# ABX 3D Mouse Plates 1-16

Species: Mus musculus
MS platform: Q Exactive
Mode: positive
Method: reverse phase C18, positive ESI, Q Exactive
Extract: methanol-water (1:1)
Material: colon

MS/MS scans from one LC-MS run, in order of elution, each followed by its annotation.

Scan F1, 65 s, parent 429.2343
70.0655 80 C4H8N+
72.0811 21 C4H10N+
84.0811 5 C5H10N+
86.0966 15 C5H12N+
129.1021 5 C6H13N2O+
147.0765 5 C5H11N2O3+
169.0972 6 C8H13N2O2+
169.1339 4
185.0921 4
187.1078 8 C8H15N2O3+
215.1041 4 C9H15N2O4+
215.1394 100 C10H19N2O3+
216.1429 5
330.1679 3
Which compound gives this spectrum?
C19H33N4O7+; most likely C19H32N4O7 as [M+H]+. No structure assigned. Likely class: Polypeptides.
Ranked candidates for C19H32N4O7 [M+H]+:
CC(C)C(N)C(=O)NC(CC(=O)O)C(=O)N1CCCC1C(=O)NC(C(=O)O)C(C)C (in silico) (0.22)
none of these (0.78)

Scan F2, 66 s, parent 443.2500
70.0655 100 C4H8N+
72.0811 99 C4H10N+
84.0447 26 C4H6NO+
84.0809 22 C5H10N+
86.0966 56 C5H12N+
102.0551 23 C4H8NO2+
110.0714 37 C5H8N3+
116.0707 60 C5H10NO2+
136.0757 10 C8H10NO+
171.1494 87 C9H19N2O+
199.1443 57 C10H19N2O2+
215.1388 19 C10H19N2O3+
227.1031 94 C10H15N2O4+
328.1860 10 C15H26N3O5+
Annotation?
C20H35N4O7+; most likely C20H34N4O7 as [M+H]+. No structure assigned. Likely class: Carboxylic acids and derivatives.
Ranked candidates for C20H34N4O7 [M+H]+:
CC(C)C(N)C(=O)NC(C(=O)NC(CCC(=O)O)C(=O)N1CCCC1C(=O)O)C(C)C (in silico) (0.18)
none of these (0.82)

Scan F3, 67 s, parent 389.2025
70.0654 34 C4H8N+
72.0811 58 C4H10N+
84.0446 25 C4H6NO+
84.0810 44 C5H10N+
86.0966 100 C5H12N+
102.0551 22 C4H8NO2+
110.0714 12 C5H8N3+
129.0661 16 C5H9N2O2+
129.1022 32 C6H13N2O+
130.0864 17 C6H12NO2+
132.1020 31 C6H14NO2+
143.1180 13 C7H15N2O+
147.1130 26 C6H15N2O2+
186.1235 12 C8H16N3O2+
Best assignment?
C16H29N4O7+; most likely C16H28N4O7 as [M+H]+. No structure assigned.
Ranked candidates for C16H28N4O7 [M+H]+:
Gln-Glu-Ile, CCC(C)C(NC(=O)C(CCC(=O)O)NC(=O)C(N)CCC(N)=O)C(=O)O (0.06)
Glu-Gln-Ile, CCC(C)C(NC(=O)C(CCC(N)=O)NC(=O)C(N)CCC(=O)O)C(=O)O (0.04)
none of these (0.90)

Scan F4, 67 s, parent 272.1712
60.0561 14
70.0655 91 C4H8N+
72.0812 33 C4H10N+
84.0811 15 C5H10N+
86.0965 33 C5H12N+
110.0714 15 C5H8N3+
115.0866 14 C5H11N2O+
116.0706 14 C5H10NO2+
129.1022 20 C6H13N2O+
140.0821 12 C6H10N3O+
158.0931 15 C6H12N3O2+
175.1192 96 C6H15N4O2+ (loss of C5H7NO)
255.1457 8 C11H19N4O3+ (loss of NH3)
272.1719 100 C11H22N5O3+ precursor
Identity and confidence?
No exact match. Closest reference: isoleucylarginine, CCC(C)C(N)C(=O)NC(CCCN=C(N)N)C(=O)O ([M+H]+ 288.2030), shifted by -16.0313 (-CH4). 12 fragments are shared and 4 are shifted. Formula C11H21N5O3, [M+H]+. The link is tentative.

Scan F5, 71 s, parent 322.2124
70.0655 15 C4H8N+
72.0811 15 C4H10N+
84.0448 10 C4H6NO+
84.0811 14 C5H10N+
86.0966 41 C5H12N+
110.0714 15 C5H8N3+
120.0810 10 C8H10N+
129.1024 7 C6H13N2O+
144.0808 16 C10H10N+
151.1237 13 C9H15N2+
209.0898 19
278.2219 9 C16H28N3O+ (loss of CO2)
280.2026 9 C15H26N3O2+ (loss of C2H2O)
322.2132 100 C17H28N3O3+ precursor
Annotation?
The ion is C17H28N3O3+.

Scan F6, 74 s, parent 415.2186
70.0655 100 C4H8N+
72.0811 26 C4H10N+
84.0447 6 C4H6NO+
84.0810 15 C5H10N+
86.0966 55 C5H12N+
110.0715 12 C5H8N3+
116.0706 5 C5H10NO2+
129.1021 6 C6H13N2O+
130.0501 4 C5H8NO3+
183.1502 4 C10H19N2O+
187.1079 100 C8H15N2O3+
201.1239 28 C9H17N2O3+
215.1398 6 C10H19N2O3+
229.1202 5
What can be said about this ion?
C18H31N4O7+; most likely C18H30N4O7 as [M+H]+. No structure assigned.

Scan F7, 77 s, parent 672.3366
70.0655 49 C4H8N+
86.0964 17 C5H12N+
124.0871 56 C6H10N3+
136.0759 17 C8H10NO+
170.0928 100 C7H12N3O2+
183.1495 6 C10H19N2O+
233.1293 6 C13H17N2O2+
261.1234 5 C14H17N2O3+
263.1130 9
281.1257 21 C12H17N4O4+
299.1355 23
340.1907 3
356.1966 4 C20H26N3O3+
672.3370 13 C32H46N7O9+ precursor
Identity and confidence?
The ion is C32H46N7O9+.

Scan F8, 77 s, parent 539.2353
72.0811 20 C4H10N+
84.0447 12 C4H6NO+
86.0967 13 C5H12N+
102.0552 14 C4H8NO2+
118.0864 13 C5H12NO2+
120.0814 5 C8H10N+
136.0758 100 C8H10NO+
183.1126 35 C9H15N2O2+
202.0869 6 C12H12NO2+
229.1184 48 C10H17N2O4+
265.1187 38 C13H17N2O4+
293.1133 32 C14H17N2O5+
312.1539 5
365.2179 13
Identity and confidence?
C24H35N4O10+; most likely C24H34N4O10 as [M+H]+. No structure assigned.
Ranked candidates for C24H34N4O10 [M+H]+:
CC(C)C(NC(=O)C(CCC(=O)O)NC(=O)C(Cc1ccc(O)cc1)NC(=O)C(N)CCC(=O)O)C(=O)O (in silico) (0.07)
CC(C)C(NC(=O)C(CCC(=O)O)NC(=O)C(CCC(=O)O)NC(=O)C(N)Cc1ccc(O)cc1)C(=O)O (in silico) (0.06)
CC(C)C(NC(=O)C(CCC(=O)O)NC(=O)C(N)Cc1ccc(O)cc1)C(=O)NC(CCC(=O)O)C(=O)O (in silico) (0.03)
none of these (0.84)

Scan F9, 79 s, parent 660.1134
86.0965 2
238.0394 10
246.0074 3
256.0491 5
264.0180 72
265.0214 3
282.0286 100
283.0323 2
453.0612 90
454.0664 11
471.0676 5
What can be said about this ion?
Unknown.

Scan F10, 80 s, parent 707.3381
70.0655 45 C4H8N+
110.0715 100 C5H8N3+
162.1030 15 C9H12N3+
199.1086 19 C9H15N2O3+
215.1405 25 C10H19N2O3+
221.1044 24 C10H13N4O2+
227.1032 19
239.1135 6
249.0988 6 C11H13N4O3+
267.1095 16
356.1457 13
424.1472 13 C17H22N5O8+
493.2038 22 C21H29N6O8+
707.3348 16 C31H47N8O11+ precursor
What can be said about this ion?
C31H47N8O11+; most likely C31H46N8O11 as [M+H]+. No structure assigned.
Ranked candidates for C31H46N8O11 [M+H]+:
CC(C)C(NC(=O)C1CCCN1C(=O)C(Cc1cnc[nH]1)NC(=O)C(CCC(=O)O)NC(=O)C(CCC(=O)O)NC(=O)C1CCCN1)C(=O)O (in silico) (0.19)
none of these (0.81)

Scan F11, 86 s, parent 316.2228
70.0655 17 C4H8N+
72.0812 100 C4H10N+
74.0606 4 C3H8NO+
84.0446 12 C4H6NO+
84.0809 5 C5H10N+
86.0966 75 C5H12N+
116.0704 7 C5H10NO2+
120.0812 5 C8H10N+
171.1493 62 C9H19N2O+
173.1300 4
188.0711 12
199.1443 25 C10H19N2O2+
199.1807 15 C11H23N2O+
287.9984 24
Identity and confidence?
C15H30N3O4+; most likely C15H29N3O4 as [M+H]+. No structure assigned.
Ranked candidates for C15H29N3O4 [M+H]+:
CC(C)C(N)C(=O)NC(C(=O)NC(C(=O)O)C(C)C)C(C)C (0.25)
none of these (0.75)

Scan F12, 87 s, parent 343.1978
70.0655 100 C4H8N+
72.0813 45 C4H10N+
84.0445 23 C4H6NO+
84.0812 48 C5H10N+
86.0966 94 C5H12N+
110.0714 35 C5H8N3+
127.0866 24 C6H11N2O+
129.1023 31 C6H13N2O+
136.0760 55 C8H10NO+
156.0772 14 C6H10N3O2+
200.1404 11 C9H18N3O2+
229.1559 11 C11H21N2O3+
264.0190 33
282.0290 42
What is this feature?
C15H27N4O5+; most likely C15H26N4O5 as [M+H]+. No structure assigned.

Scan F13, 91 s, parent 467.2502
72.0811 47 C4H10N+
74.0604 32 C3H8NO+
86.0966 22 C5H12N+
110.0716 17 C5H8N3+
120.0660 25 C4H10NO3+
120.0809 100 C8H10N+
136.0759 24 C8H10NO+
159.0768 14 C6H11N2O3+
203.1025 43 C8H15N2O4+
219.1492 61 C13H19N2O+
221.1133 41 C8H17N2O5+
247.1449 14 C14H19N2O2+
378.0313 19
396.0412 14
Annotation?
C22H35N4O7+; most likely C22H34N4O7 as [M+H]+. No structure assigned.
Ranked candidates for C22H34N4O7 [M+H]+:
CC(C)C(NC(=O)C(N)Cc1ccccc1)C(=O)NC(C(=O)NC(C(=O)O)C(C)O)C(C)O (in silico) (0.11)
CC(C)C(N)C(=O)NC(Cc1ccccc1)C(=O)NC(C(=O)NC(C(=O)O)C(C)O)C(C)O (in silico) (0.06)
none of these (0.83)

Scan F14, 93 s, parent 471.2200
70.0655 31 C4H8N+
72.0811 3
84.0812 4
86.0966 40 C5H12N+
110.0714 63 C5H8N3+
129.1027 3
136.0761 3
156.0770 100 C6H10N3O2+
187.1079 13 C8H15N2O3+
203.0654 4
252.1350 3
269.1613 22
301.1534 3
471.2188 16 C19H31N6O8+ precursor
Which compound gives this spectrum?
C19H31N6O8+; most likely C19H30N6O8 as [M+H]+. No structure assigned. Likely class: Polypeptides.
Ranked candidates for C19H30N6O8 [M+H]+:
CC(C)CC(NC(=O)C(CC(=O)O)NC(=O)C(N)CO)C(=O)NC(Cc1cnc[nH]1)C(=O)O (in silico) (0.05)
CCC(C)C(NC(=O)C(CC(=O)O)NC(=O)C(N)CO)C(=O)NC(Cc1cnc[nH]1)C(=O)O (in silico) (0.05)
none of these (0.90)

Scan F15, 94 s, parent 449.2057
56.0500 14 C3H6N+
70.0655 15 C4H8N+
72.0812 43 C4H10N+
84.0447 12 C4H6NO+
86.0966 100 C5H12N+
102.0553 8 C4H8NO2+
104.0530 85 C4H10NS+
110.0718 24 C5H8N3+
113.0712 13 C5H9N2O+
120.0807 10 C8H10N+
148.0606 32 C5H10NO4+
187.0711 9 C7H11N2O4+
279.1015 15 C10H19N2O5S+
332.2075 9 C16H30NO6+
What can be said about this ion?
C18H33N4O7S+; most likely C18H32N4O7S as [M+H]+. No structure assigned.
Ranked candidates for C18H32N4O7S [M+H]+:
CSCCC(NC(=O)CNC(=O)C(N)CC(C)C)C(=O)NC(CCC(=O)O)C(=O)O (in silico) (0.16)
CCC(C)C(N)C(=O)NCC(=O)NC(CCSC)C(=O)NC(CCC(=O)O)C(=O)O (in silico) (0.04)
none of these (0.80)

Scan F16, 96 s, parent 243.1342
69.0702 5 C5H9+
70.0655 13 C4H8N+
72.0810 3
84.0445 30 C4H6NO+
84.0809 11 C5H10N+
86.0966 100 C5H12N+
102.0550 35 C4H8NO2+
102.0914 3
110.0712 3
129.0661 22 C5H9N2O2+
129.1024 10 C6H13N2O+
170.1176 13 C9H16NO2+ (loss of C2H3NO2)
197.1287 17 C10H17N2O2+ (loss of CH2O2)
215.1393 39 C10H19N2O3+ (loss of CO)
Best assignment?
C11H19N2O4+; most likely C11H18N2O4 as [M+H]+. No structure assigned.

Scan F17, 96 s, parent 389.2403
70.0656 18 C4H8N+
72.0811 64 C4H10N+
84.0447 9 C4H6NO+
84.0809 37 C5H10N+
86.0965 100 C5H12N+
110.0715 16 C5H8N3+
129.1026 30 C6H13N2O+
130.0861 16 C6H12NO2+
143.1178 20 C7H15N2O+
159.1134 14 C7H15N2O2+
173.1285 8 C8H17N2O2+
187.1082 9 C8H15N2O3+
215.1388 16 C10H19N2O3+
389.2367 8 C17H33N4O6+ precursor
Best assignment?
C17H33N4O6+; most likely C17H32N4O6 as [M+H]+. No structure assigned. Likely class: Polypeptides.

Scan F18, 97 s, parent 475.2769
72.0811 14 C4H10N+
74.0604 18 C3H8NO+
84.0445 7 C4H6NO+
86.0966 100 C5H12N+
130.0501 9 C5H8NO3+
148.0606 29 C5H10NO4+
199.1806 32 C11H23N2O+
215.1396 8 C10H19N2O3+
227.1754 16 C12H23N2O2+
231.0985 13 C9H15N2O5+
249.1084 52 C9H17N2O6+
259.0925 6 C10H15N2O6+
344.1813 9 C15H26N3O6+
457.2676 6 C21H37N4O7+ (loss of H2O)
Which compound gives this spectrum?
C21H39N4O8+; most likely C21H38N4O8 as [M+H]+. No structure assigned.
Ranked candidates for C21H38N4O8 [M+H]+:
CCC(C)C(N)C(=O)NC(CC(C)C)C(=O)NC(C(=O)NC(CCC(=O)O)C(=O)O)C(C)O (0.14)
CCC(C)C(N)C(=O)NC(C(=O)NC(C(=O)NC(CCC(=O)O)C(=O)O)C(C)O)C(C)CC (in silico) (0.08)
CCC(C)C(NC(=O)C(N)CC(C)C)C(=O)NC(C(=O)NC(CCC(=O)O)C(=O)O)C(C)O (in silico) (0.03)
none of these (0.75)

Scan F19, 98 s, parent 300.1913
70.0655 57 C4H8N+
72.0811 26 C4H10N+
84.0447 7 C4H6NO+
86.0966 100 C5H12N+
110.0716 21 C5H8N3+
116.0706 38 C5H10NO2+
129.1024 8 C6H13N2O+
141.1023 17 C7H13N2O+
156.0764 8 C6H10N3O2+
157.1334 8 C8H17N2O+
169.0974 11 C8H13N2O2+
173.1292 16 C8H17N2O2+
180.9448 4
181.1406 5
Identity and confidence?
C14H26N3O4+; most likely C14H25N3O4 as [M+H]+. No structure assigned.
Ranked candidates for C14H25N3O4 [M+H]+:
Ala-Ile-Pro, CCC(C)C(NC(=O)C(C)N)C(=O)N1CCCC1C(=O)O (0.18)
Ile-Ala-Pro, CCC(C)C(N)C(=O)NC(C)C(=O)N1CCCC1C(=O)O (0.07)
Leu-Ala-Pro, CC(C)CC(N)C(=O)NC(C)C(=O)N1CCCC1C(=O)O (0.06)
none of these (0.69)

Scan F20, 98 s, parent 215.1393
70.0655 94 C4H8N+
72.0811 48 C4H10N+
74.0607 22 C3H8NO+
84.0447 44 C4H6NO+
86.0966 100 C5H12N+
101.0711 11 C4H9N2O+
129.0657 46 C5H9N2O2+ (loss of C5H10O)
141.1023 10 C7H13N2O+ (loss of C3H6O2)
157.0264 26
169.0766 32
170.1178 39 C9H16NO2+ (loss of CH3NO)
176.9391 11
187.1449 34 C9H19N2O2+ (loss of CO)
215.1399 45 C10H19N2O3+ precursor
What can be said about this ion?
The ion is C10H19N2O3+.
